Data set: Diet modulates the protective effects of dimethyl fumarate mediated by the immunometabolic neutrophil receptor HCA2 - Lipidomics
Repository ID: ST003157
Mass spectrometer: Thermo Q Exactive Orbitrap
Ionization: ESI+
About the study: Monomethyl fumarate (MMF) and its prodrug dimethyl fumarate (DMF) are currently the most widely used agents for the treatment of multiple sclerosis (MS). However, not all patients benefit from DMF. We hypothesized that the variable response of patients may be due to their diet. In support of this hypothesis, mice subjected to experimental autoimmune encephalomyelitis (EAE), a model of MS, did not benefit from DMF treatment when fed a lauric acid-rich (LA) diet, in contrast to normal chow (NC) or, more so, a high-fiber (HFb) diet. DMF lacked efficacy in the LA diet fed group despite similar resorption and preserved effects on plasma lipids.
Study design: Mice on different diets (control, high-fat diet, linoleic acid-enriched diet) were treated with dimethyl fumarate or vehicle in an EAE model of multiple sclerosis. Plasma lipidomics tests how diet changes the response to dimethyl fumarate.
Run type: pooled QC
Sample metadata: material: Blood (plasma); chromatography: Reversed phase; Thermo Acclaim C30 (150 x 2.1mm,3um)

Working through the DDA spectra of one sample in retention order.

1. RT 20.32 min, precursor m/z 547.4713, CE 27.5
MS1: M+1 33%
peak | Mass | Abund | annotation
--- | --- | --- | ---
1 | 55.0548 | 13 | C4H7+
2 | 57.0704 | 39 | C4H9+
3 | 67.0546 | 57 | C5H7+
4 | 69.0703 | 41 | C5H9+
5 | 71.0858 | 41 | C5H11+
6 | 79.0545 | 12 | C6H7+
7 | 81.0702 | 85 | C6H9+
8 | 83.0859 | 41 | C6H11+
9 | 85.1015 | 25 | C6H13+
10 | 91.9534 | 27 | 
11 | 93.0703 | 17 | C7H9+
12 | 95.0859 | 100 | C7H11+
13 | 97.1016 | 35 | C7H13+
14 | 107.0858 | 18 | C8H11+
15 | 109.1017 | 56 | C8H13+
16 | 111.1172 | 21 | C8H15+
17 | 121.1015 | 32 | C9H13+
18 | 123.1173 | 35 | C9H15+
19 | 133.1018 | 6 | C10H13+
20 | 135.1174 | 26 | C10H15+
21 | 137.1327 | 17 | C10H17+
22 | 147.1175 | 6 | C11H15+
23 | 149.1332 | 10 | C11H17+
24 | 163.1493 | 7 | C12H19+
25 | 211.2067 | 20 | C14H27O+
26 | 237.2235 | 6 | C16H29O+
27 | 263.2386 | 10 | C18H31O+
28 | 547.4749 | 62 | C35H63O4+ precursor
Assignment: C35H63O4+; most likely C35H64O5 as [M+H-H2O]+. No structure assigned.

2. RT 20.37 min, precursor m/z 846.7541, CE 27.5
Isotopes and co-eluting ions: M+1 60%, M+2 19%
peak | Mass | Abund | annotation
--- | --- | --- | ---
1 | 67.0547 | 34 | C5H7+
2 | 69.0702 | 28 | C5H9+
3 | 71.0857 | 25 | C5H11+
4 | 79.0544 | 10 | C6H7+
5 | 81.0702 | 60 | C6H9+
6 | 83.0858 | 41 | C6H11+
7 | 85.1016 | 20 | C6H13+
8 | 93.0702 | 12 | C7H9+
9 | 95.0859 | 76 | C7H11+
10 | 97.1015 | 26 | C7H13+
11 | 107.0860 | 12 | C8H11+
12 | 109.1016 | 53 | C8H13+
13 | 111.1173 | 10 | C8H15+
14 | 121.1017 | 29 | C9H13+
15 | 123.1173 | 32 | C9H15+
16 | 135.1173 | 24 | C10H15+
17 | 137.1329 | 17 | C10H17+
18 | 149.1331 | 16 | C11H17+
19 | 211.2066 | 13 | C14H27O+
20 | 219.2121 | 10 | C16H27+
21 | 237.2214 | 15 | C16H29O+
22 | 239.2379 | 12 | C16H31O+
23 | 263.2375 | 23 | C18H31O+
24 | 547.4739 | 44 | C35H63O4+
25 | 549.4894 | 100 | C35H65O4+
26 | 573.4895 | 67 | C37H65O4+
27 | 575.5062 | 82 | C37H67O4+
28 | 601.5233 | 33 | C39H69O4+
Assignment: [M+NH4]+ of TG 50:3, C53H96O6 (rule-based lipid annotation).

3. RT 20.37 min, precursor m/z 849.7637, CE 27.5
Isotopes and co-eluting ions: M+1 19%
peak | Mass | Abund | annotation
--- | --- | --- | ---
1 | 67.0546 | 43 | C5H7+
2 | 69.0702 | 41 | C5H9+
3 | 71.0858 | 39 | C5H11+
4 | 81.0702 | 88 | C6H9+
5 | 82.0734 | 38 | 
6 | 83.0857 | 45 | C6H11+
7 | 85.1016 | 21 | C6H13+
8 | 91.9501 | 51 | 
9 | 95.0858 | 100 | C7H11+
10 | 96.0890 | 31 | 
11 | 97.1019 | 34 | C7H13+
12 | 109.1014 | 54 | C8H13+
13 | 110.1051 | 27 | 
14 | 121.1016 | 33 | C9H13+
15 | 123.1172 | 39 | C9H15+
16 | 124.1210 | 23 | 
17 | 135.1173 | 28 | C10H15+
18 | 548.4729 | 30 | C34H62NO4+
19 | 549.4827 | 49 | C30H65N2O6+
20 | 550.4891 | 71 | 
21 | 551.4971 | 72 | 
22 | 552.4979 | 53 | C34H66NO4+
23 | 574.4908 | 21 | 
24 | 575.4997 | 55 | C32H67N2O6+
25 | 576.5029 | 75 | C36H66NO4+
26 | 577.5144 | 74 | C32H69N2O6+
27 | 578.5129 | 46 | C36H68NO4+
28 | 604.5304 | 23 | C38H70NO4+
Assignment: Composition C52H101N2O6+; not identified further. This ion alone may not settle the call.

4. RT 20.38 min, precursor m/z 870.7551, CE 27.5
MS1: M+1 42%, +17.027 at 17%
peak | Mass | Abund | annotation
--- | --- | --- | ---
1 | 67.0546 | 37 | C5H7+
2 | 69.0702 | 47 | C5H9+
3 | 71.0859 | 61 | C5H11+
4 | 79.0546 | 22 | C6H7+
5 | 81.0701 | 85 | C6H9+
6 | 83.0858 | 46 | C6H11+
7 | 85.1015 | 35 | C6H13+
8 | 91.0548 | 22 | C7H7+
9 | 91.9530 | 87 | 
10 | 93.0703 | 44 | C7H9+
11 | 95.0859 | 96 | C7H11+
12 | 97.1016 | 41 | C7H13+
13 | 105.0701 | 24 | C8H9+
14 | 109.1016 | 74 | C8H13+
15 | 111.1173 | 19 | C8H15+
16 | 119.0864 | 20 | C9H11+
17 | 121.1017 | 28 | C9H13+
18 | 123.1174 | 45 | C9H15+
19 | 131.0857 | 26 | C10H11+
20 | 133.1016 | 18 | C10H13+
21 | 135.1172 | 22 | C10H15+
22 | 137.1331 | 18 | C10H17+
23 | 313.2743 | 18 | C19H37O3+
24 | 523.4724 | 100 | C33H63O4+
25 | 551.5040 | 32 | C35H67O4+
26 | 573.4916 | 20 | C37H65O4+
27 | 597.4859 | 53 | C39H65O4+
28 | 603.5368 | 34 | C39H71O4+
Assignment: Level 3: TG 52:5 | C55H96O6 | [M+NH4]+. Sum composition; the individual chains are not resolved.

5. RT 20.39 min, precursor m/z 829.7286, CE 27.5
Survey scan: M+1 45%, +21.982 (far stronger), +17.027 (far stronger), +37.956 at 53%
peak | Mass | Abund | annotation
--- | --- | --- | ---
1 | 67.0546 | 21 | C5H7+
2 | 69.0702 | 35 | C5H9+
3 | 71.0858 | 41 | C5H11+
4 | 75.9764 | 16 | 
5 | 81.0703 | 57 | C6H9+
6 | 83.0859 | 58 | C6H11+
7 | 85.1016 | 33 | C6H13+
8 | 91.9474 | 34 | 
9 | 91.9538 | 53 | 
10 | 95.0861 | 100 | C7H11+
11 | 97.1015 | 26 | C7H13+
12 | 107.0853 | 16 | C8H11+
13 | 109.1017 | 52 | C8H13+
14 | 120.9410 | 17 | 
15 | 121.1014 | 40 | C9H13+
16 | 123.0494 | 18 | 
17 | 123.1173 | 45 | C9H15+
18 | 133.1008 | 19 | C10H13+
19 | 135.1176 | 29 | C10H15+
20 | 137.1330 | 22 | C10H17+
21 | 139.1702 | 16 | 
22 | 177.1641 | 19 | C13H21+
23 | 182.7843 | 23 | 
24 | 211.0330 | 18 | 
25 | 313.2759 | 42 | C19H37O3+
26 | 573.4857 | 37 | 
27 | 630.7776 | 21 | 
28 | 653.9376 | 20 | 
Assignment: C53H97O6+; most likely C53H96O6 as [M+H]+. No structure assigned.

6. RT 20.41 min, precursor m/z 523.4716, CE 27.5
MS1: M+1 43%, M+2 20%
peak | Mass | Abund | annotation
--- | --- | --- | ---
1 | 55.0548 | 9 | C4H7+
2 | 57.0704 | 100 | C4H9+
3 | 60.9453 | 6 | 
4 | 67.0547 | 19 | C5H7+
5 | 69.0701 | 21 | C5H9+
6 | 71.0859 | 97 | C5H11+
7 | 81.0703 | 60 | C6H9+
8 | 83.0816 | 7 | 
9 | 83.0858 | 43 | C6H11+
10 | 85.0012 | 7 | 
11 | 85.1014 | 65 | C6H13+
12 | 91.9486 | 36 | 
13 | 91.9552 | 24 | 
14 | 95.0860 | 90 | C7H11+
15 | 97.1014 | 30 | C7H13+
16 | 99.1177 | 6 | C7H15+
17 | 109.1017 | 63 | C8H13+
18 | 111.1175 | 14 | C8H15+
19 | 123.1175 | 21 | C9H15+
20 | 183.1751 | 16 | C12H23O+
21 | 211.2069 | 14 | C14H27O+
22 | 239.2373 | 8 | C16H31O+
23 | 310.9011 | 7 | 
24 | 350.9052 | 7 | 
25 | 485.8060 | 7 | 
26 | 523.4763 | 74 | C33H63O4+ precursor
Assignment: C33H63O4+; most likely C33H64O5 as [M+H-H2O]+. No structure assigned.

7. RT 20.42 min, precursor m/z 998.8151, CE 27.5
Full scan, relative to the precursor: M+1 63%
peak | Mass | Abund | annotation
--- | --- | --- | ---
1 | 69.0705 | 27 | C5H9+
2 | 79.0547 | 38 | C6H7+
3 | 81.0702 | 64 | C6H9+
4 | 83.0860 | 34 | C6H11+
5 | 91.0546 | 41 | C7H7+
6 | 91.9495 | 32 | 
7 | 93.0702 | 40 | C7H9+
8 | 95.0857 | 62 | C7H11+
9 | 97.1018 | 19 | C7H13+
10 | 105.0708 | 28 | C8H9+
11 | 107.0862 | 36 | C8H11+
12 | 109.1018 | 21 | C8H13+
13 | 117.0704 | 23 | C9H9+
14 | 119.0861 | 46 | C9H11+
15 | 121.1014 | 45 | C9H13+
16 | 131.0859 | 38 | C10H11+
17 | 133.1019 | 31 | C10H13+
18 | 135.1173 | 38 | C10H15+
19 | 145.1021 | 26 | C11H13+
20 | 147.1182 | 15 | C11H15+
21 | 159.1176 | 18 | C12H15+
22 | 161.1331 | 15 | C12H17+
23 | 203.1814 | 19 | C15H23+
24 | 265.2542 | 14 | C18H33O+
25 | 295.2443 | 15 | C22H31+
26 | 313.2548 | 22 | C22H33O+
27 | 339.2910 | 20 | C21H39O3+
28 | 651.5351 | 100 | C43H71O4+
Assignment: Level 3: TG 62:11 | C65H104O6 | [M+NH4]+.

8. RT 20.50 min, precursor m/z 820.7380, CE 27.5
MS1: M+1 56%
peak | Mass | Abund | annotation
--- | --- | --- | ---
1 | 57.0704 | 51 | C4H9+
2 | 67.0546 | 30 | C5H7+
3 | 69.0702 | 28 | C5H9+
4 | 71.0859 | 54 | C5H11+
5 | 81.0702 | 68 | C6H9+
6 | 83.0857 | 40 | C6H11+
7 | 85.1015 | 34 | C6H13+
8 | 95.0859 | 100 | C7H11+
9 | 97.1018 | 39 | C7H13+
10 | 109.1016 | 60 | C8H13+
11 | 111.1175 | 16 | C8H15+
12 | 121.1018 | 28 | C9H13+
13 | 123.1174 | 43 | C9H15+
14 | 135.1173 | 25 | C10H15+
15 | 137.1330 | 19 | C10H17+
16 | 183.1748 | 15 | C12H23O+
17 | 211.2066 | 15 | C14H27O+
18 | 239.2387 | 15 | C16H31O+
19 | 263.2375 | 15 | C18H31O+
20 | 313.2755 | 20 | C19H37O3+
21 | 519.4405 | 32 | C33H59O4+
22 | 521.4594 | 41 | C33H61O4+
23 | 523.4736 | 88 | C33H63O4+
24 | 547.4741 | 82 | C35H63O4+
25 | 549.4890 | 54 | C35H65O4+
26 | 575.5070 | 44 | C37H67O4+
27 | 577.5191 | 16 | C37H69O4+
28 | 603.5350 | 27 | C39H71O4+
Assignment: [M+NH4]+ of TG 48:2, C51H94O6 (rule-based lipid annotation).
